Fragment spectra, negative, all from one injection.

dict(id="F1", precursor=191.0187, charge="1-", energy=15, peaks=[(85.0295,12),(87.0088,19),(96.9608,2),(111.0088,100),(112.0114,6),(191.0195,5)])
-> C6H8O7, seen as [M-H]-. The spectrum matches Citric acid, C(O)(CC(=O)O)(CC(=O)O)C(=O)O (MSI level 2). Stereochemistry is not determined. (Carboxylic acids and derivatives). tR 1.0 min.
Annotated peaks: 191.0195 C6H7O7- precursor | 111.0088 C5H3O3- | 87.0088 C3H3O3- | 85.0295 C4H5O2-

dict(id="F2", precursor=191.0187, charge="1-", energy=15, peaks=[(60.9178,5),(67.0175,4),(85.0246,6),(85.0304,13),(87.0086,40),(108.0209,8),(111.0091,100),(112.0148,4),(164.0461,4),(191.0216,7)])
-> C6H8O7, seen as [M-H]-; assigned to Citric acid, O=C(O)CC(O)(CC(=O)O)C(=O)O. Class: Carboxylic acids and derivatives. Estimated probability 0.97. tR 1.1 min.
Annotated peaks: 191.0216 C6H7O7- precursor | 111.0091 C5H3O3- | 87.0086 C3H3O3- | 85.0304 C4H5O2-
Chance of each structure for C6H8O7 [M-H]-: Citric acid, O=C(O)CC(O)(CC(=O)O)C(=O)O (97%) | other (3%)

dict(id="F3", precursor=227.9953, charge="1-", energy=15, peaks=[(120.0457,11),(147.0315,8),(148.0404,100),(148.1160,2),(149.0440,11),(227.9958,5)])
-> Ion C8H6NO5S-, likely [M-H]- of C8H7NO5S; structure open. Estimated probability 0.99. tR 0.9 min.
Annotated peaks: 227.9958 C8H6NO5S- precursor | 148.0404 C8H6NO2- | 120.0457 C7H6NO-
Chance of each structure for C8H7NO5S [M-H]-: (2-oxo-1,3-dihydroindol-5-yl) hydrogen sulfate, O=C1Cc2cc(OS(=O)(=O)O)ccc2N1 (22%) | (5-hydroxy-1H-indol-6-yl) hydrogen sulfate, O=S(=O)(O)Oc1cc2[nH]ccc2cc1O (7%) | O=C1Cc2ccc(OS(=O)(=O)O)cc2N1 (in silico) (4%) | other (67%)

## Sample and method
Acquired on: Waters SYNAPT G2-S
